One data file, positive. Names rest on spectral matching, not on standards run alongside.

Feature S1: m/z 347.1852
Strong | 201.0911 [C13H13O2+], 329.1747 [C20H25O4+ loss of H2O]
Weak | 107.0858, 145.1014, 159.0805 [C11H11O+], 161.0598 [C10H9O2+], 169.1012, 185.0963, 187.1117, 202.0946, 213.0911 [C14H13O2+], 219.1018 [C13H15O3+], 227.1068 [C15H15O2+], 241.1584, 265.1591 [C19H21O+ loss of CH6O4], 283.1690 [C19H23O2+ loss of CH2O2 + H2O], 330.1778, 347.1851 [C20H27O5+ (precursor)]
Best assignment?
The ion is C20H27O5+. Observed at 4.0 min.

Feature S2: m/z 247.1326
Strong | 99.0441 [C5H7O2+], 145.0648 [C10H9O+], 159.1169 [C12H15+ loss of C3H4O3], 185.0961 [C13H13O+ loss of C2H6O2], 187.1117 [C13H15O+ loss of C2H4O2], 201.1273 [C14H17O+ loss of CH2O2], 229.1224 [C15H17O2+ loss of H2O], 247.1328 [C15H19O3+ (precursor)]
Weak | 101.0598 [C5H9O2+], 119.0857 [C9H11+], 121.0649 [C8H9O+], 133.0648 [C9H9O+], 149.0598 [C9H9O2+ loss of C6H10O], 169.1013 [C13H13+ loss of C2H6O3], 172.0882 [C12H12O+•], 173.0961 [C12H13O+ loss of C3H6O2], 183.1169 [C14H15+ loss of CH2O2 + H2O], 211.1118 [C15H15O+ loss of 2 H2O]
Annotation?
The ion is C15H19O3+. Observed at 4.0 min.

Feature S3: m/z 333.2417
Strong | 315.2321 [C21H31O2+ loss of H2O], 333.2427 [C21H33O3+ (precursor)]
Weak | 81.0702 [C6H9+], 95.0854 [C7H11+], 107.0855 [C8H11+], 109.1012 [C8H13+], 119.0856 [C9H11+], 121.1012 [C9H13+], 133.1013 [C10H13+], 145.1011 [C11H13+], 147.1170 [C11H15+], 149.1324 [C11H17+], 159.1174 [C12H15+], 269.1896 [C19H25O+ loss of C2H8O2], 279.2108 [C21H27+ loss of 3 H2O], 297.2213 [C21H29O+ loss of 2 H2O], 303.1954 [C19H27O3+ loss of C2H6], 315.1945
Which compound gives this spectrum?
Ion C21H33O3+, likely [M+H]+ of C21H32O3; structure open. Observed at 4.0 min.
Structure candidates for C21H32O3 [M+H]+, most likely first: 0.30 Alfaxalone, CC(=O)C1CCC2C3CCC4CC(O)CCC4(C)C3C(=O)CC12C | 0.13 CC(=O)C1=CCC2C3CCC4CC(O)C(O)CC4(C)C3CCC12C | 0.12 21-Hydroxypregnenolone, CC12CCC(O)CC1=CCC1C2CCC2(C)C(C(=O)CO)CCC12 | 0.08 CC(=O)C1CCC2C3CC(O)=C4CC(O)CCC4(C)C3CCC12C | 0.37 something else

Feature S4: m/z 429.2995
Strong | 81.0703 [C6H9+], 95.0856 [C7H11+], 107.0857 [C8H11+], 109.1016 [C8H13+], 121.1015 [C9H13+], 131.0858 [C10H11+], 133.1014 [C10H13+], 147.1171 [C11H15+], 157.1016 [C12H13+], 159.1167 [C12H15+], 199.1480 [C15H19+], 389.2311, 411.2900 [C27H39O3+ loss of H2O]
Weak | 135.1170 [C10H15+], 145.1011 [C11H13+], 215.1809, 253.1959 [C19H25+], 365.2843 [C26H37O+ loss of CH2O2 + H2O]
Annotation?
The ion is C27H41O4+. Observed at 4.0 min.

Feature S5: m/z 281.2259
Strong | 281.2261 [C21H29+ (precursor)]
Weak | 81.0701 [C6H9+], 95.0855 [C7H11+], 109.1016 [C8H13+], 133.1012 [C10H13+], 143.0857 [C11H11+], 145.1017 [C11H13+], 147.1163 [C11H15+], 157.1013 [C12H13+], 159.1171 [C12H15+], 171.1161 [C13H15+], 185.1327 [C14H17+ loss of C7H12], 187.1482 [C14H19+ loss of C7H10], 197.1328 [C15H17+ loss of C6H12], 199.1480 [C15H19+ loss of C6H10], 211.1483 [C16H19+ loss of C5H10], 225.1638 [C17H21+ loss of C4H8], 239.1793 [C18H23+ loss of C3H6]
Identity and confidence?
The ion is C21H29+. Observed at 4.0 min.

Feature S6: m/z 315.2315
Strong | 119.0857 [C9H11+], 121.1013 [C9H13+], 147.0807 [C10H11O+], 147.1170 [C11H15+], 149.1329 [C11H17+], 161.1325 [C12H17+], 241.1953 [C18H25+ loss of C3H6O2], 269.1894 [C19H25O+ loss of C2H6O], 297.2213 [C21H29O+ loss of H2O], 315.2332 [C21H31O2+ (precursor)]
Weak | 95.0857 [C7H11+], 105.0702 [C8H9+], 107.0855 [C8H11+], 109.1015 [C8H13+], 133.1014 [C10H13+], 135.1170 [C10H15+], 145.1014 [C11H13+], 251.1796 [C19H23+ loss of C2H8O2]
Annotation?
The ion is C21H31O2+. Observed at 4.0 min.

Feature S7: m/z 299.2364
Strong | 281.2261 [C21H29+ loss of H2O], 299.2367 [C21H31O+ (precursor)]
Weak | 81.0700 [C6H9+], 95.0856 [C7H11+], 109.1014 [C8H13+], 121.1013 [C9H13+], 131.0858 [C10H11+], 133.1013 [C10H13+], 135.1170 [C10H15+], 145.1011 [C11H13+], 147.1172 [C11H15+], 159.1170 [C12H15+], 161.1327 [C12H17+], 185.1321 [C14H17+], 201.1638 [C15H21+ loss of C6H10O], 211.1484 [C16H19+ loss of C5H12O], 253.1946 [C19H25+ loss of C2H6O], 271.2414 [C20H31+ loss of CO]
What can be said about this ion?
The ion is C21H31O+. Observed at 4.0 min.
Structure candidates for C21H32O2 [M+H-H2O]+, most likely first: 0.25 5beta-pregnan-3,20-dione, CC(=O)C1CCC2C3CCC4CC(=O)CCC4(C)C3CCC12C | 0.04 C=C1CCC2C3CCC4CC(C)(O)CCC4(C=O)C3CCC12C | 0.71 something else

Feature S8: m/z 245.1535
Strong | 149.0962 [C10H13O+ loss of C6H8O], 201.1274 [C14H17O+ loss of C2H4O], 203.1431 [C14H19O+ loss of C2H2O], 227.1434 [C16H19O+ loss of H2O], 245.1536 [C16H21O2+ (precursor)]
Weak | 81.0700 [C6H9+], 150.0998, 157.1011, 161.0962, 165.0911, 171.1168, 185.1331, 187.1115, 188.1196, 189.1271 [C13H17O+ loss of C3H4O], 199.1477 [C15H19+ loss of CH2O2], 202.1315, 212.1194
Best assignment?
The ion is C16H21O2+. Likely class: Benzopyrans. Observed at 4.0 min.

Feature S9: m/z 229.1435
Strong | 81.0702 [C6H9+], 123.1170 [C9H15+], 147.1169 [C11H15+ loss of CH6O4], 165.1273 [C11H17O+ loss of CH2O2 + H2O], 229.1424 [C12H21O4+ (precursor)]
Weak | 69.0704 [C5H9+], 91.0542 [C7H7+], 105.0699 [C8H9+], 119.0858 [C9H11+], 121.1014 [C9H13+], 131.0858, 157.1013 [C12H13+ loss of H8O4], 159.0812, 175.1117 [C12H15O+ loss of 3 H2O], 193.1217 [C12H17O2+ loss of 2 H2O], 211.1323
Annotation?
Tentative: FA 12:2;O2 (C12H20O4, [M+H]+). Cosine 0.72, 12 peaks. Observed at 4.1 min.

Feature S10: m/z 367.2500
Strong | 331.2271 [C21H31O3+ loss of 2 H2O]
Weak | 81.0700 [C6H9+], 93.0700 [C7H9+], 95.0856 [C7H11+], 105.0699 [C8H9+], 107.0856 [C8H11+], 119.0855 [C9H11+], 131.0856 [C10H11+], 147.1168 [C11H15+], 157.1015 [C12H13+], 171.1167 [C13H15+], 175.1116 [C12H15O+], 253.1958 [C19H25+], 271.2061 [C19H27O+ loss of C2H8O4], 277.1949 [C21H25+ loss of H10O5], 295.2055 [C21H27O+ loss of H8O4], 313.2171 [C21H29O2+ loss of 3 H2O], 332.2297
Best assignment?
Ion C21H35O5+, likely [M+H]+ of C21H34O5; structure open. Likely class: Steroids and steroid derivatives. Observed at 4.1 min.
Structure candidates for C21H34O5 [M+H]+, most likely first: 0.25 Cortolone, CC12CCC(O)CC1CCC1C2C(=O)CC2(C)C1CCC2(O)C(O)CO | 0.03 CC12CC(=O)C3C(CCC4C(O)C(O)CCC43C)C1CCC2C(O)CO (in silico) | 0.72 something else

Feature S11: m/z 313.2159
Strong | 313.2160 [C21H29O2+ (precursor)]
Weak | 81.0700 [C6H9+], 85.0649 [C5H9O+], 93.0701 [C7H9+], 95.0856 [C7H11+], 107.0851 [C8H11+], 121.1014 [C9H13+], 131.0857 [C10H11+], 145.1011 [C11H13+], 155.0862 [C12H11+], 169.1013 [C13H13+], 171.1167 [C13H15+], 197.1328 [C15H17+], 225.1273 [C16H17O+ loss of C5H12O], 253.1955 [C19H25+ loss of C2H4O2], 257.1542 [C17H21O2+ loss of C4H8], 267.1758 [C19H23O+ loss of C2H6O], 295.2058 [C21H27O+ loss of H2O]
Annotation?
The ion is C21H29O2+. Observed at 4.1 min.

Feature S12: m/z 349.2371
Strong | 81.0702 [C6H9+], 85.0650 [C5H9O+], 95.0857 [C7H11+], 133.1016 [C10H13+], 147.1170 [C11H15+], 253.1948 [C19H25+ loss of C2H8O4], 271.2051 [C19H27O+ loss of C2H6O3], 289.2149, 295.2043, 313.2158 [C21H29O2+ loss of 2 H2O], 331.2258 [C21H31O3+ loss of H2O], 349.2381 [C21H33O4+ (precursor)]
Weak | 97.0651 [C6H9O+], 107.0856 [C8H11+], 119.0855 [C9H11+], 175.1123 [C12H15O+], 197.1338, 331.1893
Which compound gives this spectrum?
Ion C21H33O4+, likely [M+H]+ of C21H32O4; structure open. Observed at 4.1 min.
Structure candidates for C21H32O4 [M+H]+, most likely first: 0.35 CC(=O)C1(O)CCC2C3CCC4CC(O)CCC4(C)C3C(=O)CC21C | 0.09 CC(=O)C1CCC2C3CCC4CC(O)C(O)CC4(C)C3C(=O)CC12C | 0.08 Alfadolone, CC12CC(=O)C3C(CCC4CC(O)CCC43C)C1CCC2C(=O)CO | 0.04 CC(=O)C1CCC2C3CCC4CC(=O)C(O)(O)CC4(C)C3CCC12C | 0.03 CC(=O)C1CCC2C3CCC4CC5(O)CCC4(C)C3(O5)C(O)CC12C | 0.41 something else

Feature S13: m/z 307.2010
Strong | 122.0965 [C8H12N+], 182.1177 [C10H16NO2+]
Weak | 55.0547, 83.0857 [C6H11+], 123.0997, 126.0914 [C7H12NO+], 164.1071 [C10H14NO+], 183.1211, 247.1805 [C15H23N2O+ loss of C2H4O2], 248.1839, 289.1912, 307.2015 [C17H27N2O3+ (precursor)]
What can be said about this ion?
Ion formula probably C17H27N2O3+. Observed at 4.1 min.

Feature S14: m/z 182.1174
Strong | 122.0965 [C8H12N+ loss of C2H4O2], 182.1178 [C10H16NO2+ (precursor)]
Weak | 55.0184, 72.9374, 105.0702, 108.0809, 110.0969, 113.9638, 118.9677, 119.0858, 123.0998, 131.9743, 136.1115, 141.9587, 159.9692, 164.1071 [C10H14NO+ loss of H2O]
Annotation?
The ion is C10H16NO2+. Observed at 4.1 min.

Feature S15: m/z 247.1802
Strong | 122.0965 [C8H12N+], 247.1811 [C15H23N2O+ (precursor)]
Weak | 55.0548 [C4H7+], 83.0857 [C6H11+], 107.0731, 121.0889, 123.1000, 124.0872, 126.0914 [C7H12NO+], 201.1643, 229.1224
Best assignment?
The ion is C15H23N2O+. Observed at 4.1 min.

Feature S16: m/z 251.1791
Strong | 209.1326 [C16H17+ loss of C3H6], 251.1796 [C19H23+ (precursor)]
Weak | 143.0856, 153.0702, 165.0701, 167.0856 [C13H11+ loss of C6H12], 179.0852, 180.0933, 181.1013 [C14H13+ loss of C5H10], 193.1015, 194.1091, 195.1167, 207.1173, 208.1250, 210.1360, 236.1564
Which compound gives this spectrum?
The ion is C19H23+. Observed at 4.1 min.

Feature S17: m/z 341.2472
Strong | 341.2479 [C23H33O2+ (precursor)]
Weak | 81.0701 [C6H9+], 95.0854 [C7H11+], 105.0700 [C8H9+], 107.0856 [C8H11+], 119.0856 [C9H11+], 121.1013 [C9H13+], 131.0857 [C10H11+], 133.1011 [C10H13+], 135.1170 [C10H15+], 145.1013 [C11H13+], 147.1171 [C11H15+], 159.1172 [C12H15+], 161.1324 [C12H17+], 175.1483 [C13H19+], 199.1473, 281.2278 [C21H29+ loss of C2H4O2], 323.2377 [C23H31O+ loss of H2O]
Annotation?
Ion C23H33O2+, likely [M+H-2H2O]+ of C23H36O4; structure open. Likely class: Steroids and steroid derivatives. Observed at 4.1 min.
Structure candidates for C23H36O4 [M+H-2H2O]+, most likely first: 0.08 CC(CC(=O)O)C1CCC2C3C=CC4CC(O)CCC4(C)C3CC(O)C12C | 0.03 CC(CC(=O)O)C1C=CC2C3C(O)CC4CC(O)CCC4(C)C3CCC12C (in silico) | 0.89 something else

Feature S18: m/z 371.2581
Strong | 145.1011 [C11H13+], 325.2521 [C23H33O+ loss of CH2O2], 335.2375 [C24H31O+ loss of 2 H2O], 353.2479 [C24H33O2+ loss of H2O], 371.2591 [C24H35O3+ (precursor)]
Weak | 60.0451, 81.0701 [C6H9+], 95.0855 [C7H11+], 105.0698 [C8H9+], 107.0858 [C8H11+], 147.1168 [C11H15+], 157.1016 [C12H13+], 159.1173 [C12H15+], 183.1166 [C14H15+], 197.1328 [C15H17+], 211.1485 [C16H19+], 243.1381 [C16H19O2+], 307.2411 [C23H31+ loss of CH2O2 + H2O]
Which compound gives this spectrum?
The ion is C24H35O3+. Observed at 4.1 min.

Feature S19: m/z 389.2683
Strong | 95.0854 [C7H11+], 159.1169 [C12H15+], 227.1793 [C17H23+], 335.2367 [C24H31O+ loss of 3 H2O], 353.2473 [C24H33O2+ loss of 2 H2O], 371.2582 [C24H35O3+ loss of H2O], 389.2718 [C24H37O4+ (precursor)]
Weak | 81.0704 [C6H9+], 107.0859 [C8H11+], 119.0861 [C9H11+], 145.1008 [C11H13+], 147.1173 [C11H15+], 157.1019 [C12H13+], 197.1330 [C15H17+], 211.1488 [C16H19+], 243.1391 [C16H19O2+], 307.2434 [C23H31+ loss of CH6O4], 317.2260 [C24H29+ loss of H8O4]
Best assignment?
The ion is C24H37O4+. Observed at 4.2 min.

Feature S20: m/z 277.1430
Strong | 165.0910 [C10H13O2+], 189.0910 [C12H13O2+ loss of C4H8O2], 203.1064 [C13H15O2+ loss of C3H6O2], 215.1069 [C14H15O2+ loss of C2H6O2], 217.1220 [C14H17O2+ loss of C2H4O2], 231.1380 [C15H19O2+ loss of CH2O2], 241.1224 [C16H17O2+ loss of 2 H2O], 259.1327 [C16H19O3+ loss of H2O], 277.1429 [C16H21O4+ (precursor)]
Weak | 93.0700 [C7H9+], 139.0753 [C8H11O2+], 151.0754 [C9H11O2+], 171.1168 [C13H15+], 175.1113 [C12H15O+], 185.1329 [C14H17+ loss of C2H4O4], 189.1270 [C13H17O+ loss of C3H4O3], 213.1279 [C15H17O+ loss of CH2O2 + H2O], 226.0992 [C15H14O2+•]
Best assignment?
Ion C16H21O4+, likely [M+H]+ of C16H20O4; structure open. Observed at 4.2 min.
Structure candidates, most likely first: 0.21 CC1=C(C)C(=O)C(CCC2(C)CCC(=O)O2)=C(C)C1=O as [M+H]+ | 0.16 CC(=CCC1=C(C)C(=O)C(C)=C(C)C1=O)CCC(=O)O as [M+H]+ | 0.07 Tocopheronic acid, CC1=C(C)C(=O)C(CCC(C)(O)CCC(=O)O)=C(C)C1=O as [M+H-H2O]+ | 0.56 something else

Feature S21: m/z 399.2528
Strong | 273.1484 [C17H21O3+], 381.2427 [C25H33O3+ loss of H2O], 399.2533 [C25H35O4+ (precursor)]
Weak | 81.0700 [C6H9+], 85.0649 [C5H9O+], 93.0701 [C7H9+], 95.0856 [C7H11+], 101.0598 [C5H9O2+], 105.0700 [C8H9+], 107.0855 [C8H11+], 135.0804 [C9H11O+], 145.1014 [C11H13+], 157.1005 [C12H13+], 209.1324 [C16H17+], 227.1432 [C16H19O+], 255.1378 [C17H19O2+], 353.2489 [C24H33O2+ loss of CH2O2], 363.2319 [C25H31O2+ loss of 2 H2O]
Annotation?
The ion is C25H35O4+. Observed at 4.2 min.

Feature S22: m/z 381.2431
Strong | 381.2419 [C25H33O3+ (precursor)]
Weak | 93.0701 [C7H9+], 95.0856 [C7H11+], 105.0704 [C8H9+], 107.0854 [C8H11+], 109.1020 [C8H13+], 119.0861 [C9H11+], 131.0848 [C10H11+], 135.0806 [C9H11O+], 137.0967 [C9H13O+], 157.1015 [C12H13+], 159.1169 [C12H15+], 189.1652, 209.1325 [C16H17+], 241.1238, 255.1377 [C17H19O2+], 276.8639, 363.2336 [C25H31O2+ loss of H2O]
What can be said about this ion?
Ion formula probably C25H33O3+. Observed at 4.2 min.

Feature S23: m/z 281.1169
Strong | 133.0649 [C9H9O+]
Weak | 105.0700, 107.0492 [C7H7O+], 134.0680, 135.0440, 149.0598 [C9H9O2+], 217.1019, 235.1114, 245.0963 [C18H13O+ loss of 2 H2O], 248.0843, 263.1066 [C18H15O2+ loss of H2O], 264.1090, 281.1171 [C18H17O3+ (precursor)]
Which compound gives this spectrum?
The ion is C18H17O3+. Observed at 4.2 min.
Structure candidates for C18H18O4 [M+H-H2O]+, most likely first: 0.30 Enterolactone, O=C1OCC(Cc2cccc(O)c2)C1Cc1cccc(O)c1 | 0.70 something else

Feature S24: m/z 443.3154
Strong | 69.0705 [C5H9+], 81.0704 [C6H9+], 95.0855 [C7H11+], 107.0861 [C8H11+], 109.1015 [C8H13+], 119.0863 [C9H11+], 133.1013 [C10H13+], 145.1015 [C11H13+], 147.1173 [C11H15+], 159.1178 [C12H15+], 173.0961 [C12H13O+], 353.2489 [C24H33O2+ loss of C4H10O2], 407.2962 [C28H39O2+ loss of 2 H2O], 425.3064 [C28H41O3+ loss of H2O]
Weak | 121.1016 [C9H13+], 209.1330 [C16H17+], 229.1601, 354.2538
Best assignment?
The ion is C28H43O4+. Observed at 4.2 min.

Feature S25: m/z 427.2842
Strong | 149.0598 [C9H9O2+], 153.1274 [C10H17O+], 257.1538 [C17H21O2+], 275.1642 [C17H23O3+]
Weak | 81.0701 [C6H9+], 93.0700 [C7H9+], 95.0858 [C7H11+], 99.0804 [C6H11O+], 107.0856 [C8H11+], 109.1013 [C8H13+], 121.1013 [C9H13+], 151.0755 [C9H11O2+], 165.0914 [C10H13O2+], 211.1483 [C16H19+], 239.1433 [C17H19O+], 329.2480 [C22H33O2+ loss of C5H6O2], 409.2752 [C27H37O3+ loss of H2O], 427.2896 [C27H39O4+ (precursor)]
Best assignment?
Ion formula probably C27H39O4+. Observed at 4.2 min.

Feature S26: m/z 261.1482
Strong | 99.0441 [C5H7O2+], 147.0804 [C10H11O+], 199.1117 [C14H15O+ loss of C2H6O2], 215.1433 [C15H19O+ loss of CH2O2], 243.1380 [C16H19O2+ loss of H2O], 261.1483 [C16H21O3+ (precursor)]
Weak | 101.0598 [C5H9O2+], 119.0856 [C9H11+], 133.1012 [C10H13+], 159.0805 [C11H11O+], 161.0964 [C11H13O+], 163.0755 [C10H11O2+ loss of C6H10O], 173.0962 [C12H13O+ loss of C4H8O2], 173.1326 [C13H17+ loss of C3H4O3], 183.1168 [C14H15+ loss of C2H6O3], 197.1324 [C15H17+ loss of CH2O2 + H2O], 201.1274 [C14H17O+ loss of C2H4O2], 225.1277 [C16H17O+ loss of 2 H2O]
Which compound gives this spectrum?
Ion C16H21O3+, likely [M+H]+ of C16H20O3; structure open. Observed at 4.3 min.
Structure candidates, most likely first: 0.05 CC(O)C=CC1C=CC(=O)C1=CCCCCCC(=O)O as [M+H-H2O]+ | 0.05 CC=CCC1C=CC(=O)C1=CCC1CCCC(=O)O1 as [M+H]+ | 0.90 something else

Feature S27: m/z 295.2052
Strong | 253.1949 [C19H25+ loss of C2H2O], 295.2053 [C21H27O+ (precursor)]
Weak | 81.0700 [C6H9+], 85.0649 [C5H9O+], 141.0701 [C11H9+], 155.0860 [C12H11+], 169.1019 [C13H13+], 171.1170 [C13H15+], 173.1326 [C13H17+], 197.1321 [C15H17+ loss of C6H10O], 211.1483 [C16H19+ loss of C5H8O], 213.1281 [C15H17O+ loss of C6H10], 225.1270 [C16H17O+ loss of C5H10], 225.1637 [C17H21+ loss of C4H6O], 227.1427 [C16H19O+ loss of C5H8], 239.1430 [C17H19O+ loss of C4H8], 267.2108 [C20H27+ loss of CO], 277.1937
What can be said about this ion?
The ion is C21H27O+. Observed at 4.3 min.

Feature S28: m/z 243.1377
Strong | 199.1119 [C14H15O+ loss of C2H4O], 215.1432 [C15H19O+ loss of CO], 243.1382 [C16H19O2+ (precursor)]
Weak | 81.0701 [C6H9+], 135.0805 [C9H11O+], 147.0806 [C10H11O+ loss of C6H8O], 155.0858 [C12H11+ loss of C4H8O2], 159.0804 [C11H11O+ loss of C5H8O], 163.0757 [C10H11O2+ loss of C6H8], 173.0966 [C12H13O+ loss of C4H6O], 173.1329 [C13H17+ loss of C3H2O2], 183.1171 [C14H15+ loss of C2H4O2], 186.1044 [C13H14O+•], 187.1121 [C13H15O+ loss of C3H4O], 197.1334 [C15H17+ loss of CH2O2], 200.1169, 201.1274 [C14H17O+ loss of C2H2O], 225.1281 [C16H17O+ loss of H2O]
What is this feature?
The ion is C16H19O2+. Observed at 4.3 min.

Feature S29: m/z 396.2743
Strong | 269.1898 [C19H25O+], 297.2211 [C21H29O+ loss of CH9NO4], 361.2379 [C22H33O4+ loss of H2O + NH3]
Weak | 69.0703 [C5H9+], 81.0704 [C6H9+], 95.0858 [C7H11+], 107.0854 [C8H11+], 109.1015 [C8H13+], 121.1015 [C9H13+], 133.1013 [C10H13+], 157.1010 [C12H13+], 159.1174 [C12H15+], 161.1324 [C12H17+], 169.1005 [C13H13+], 171.1165 [C13H15+], 205.0329, 325.2162 [C22H29O2+ loss of H9NO3], 343.2270 [C22H31O3+ loss of 2 H2O + NH3]
Which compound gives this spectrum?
Ion C22H38NO5+, likely [M+NH4]+ of C22H34O5; structure open. Observed at 4.3 min.

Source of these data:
Organism or sample type: Rattus norvegicus
Instrument: Q Exactive
Preparation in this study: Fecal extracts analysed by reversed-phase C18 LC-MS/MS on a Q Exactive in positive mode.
Sample metadata: material: feces; setting: normal light-dark cycle; treatment: control diet
Data set: ONR Primary - Rat - fecal
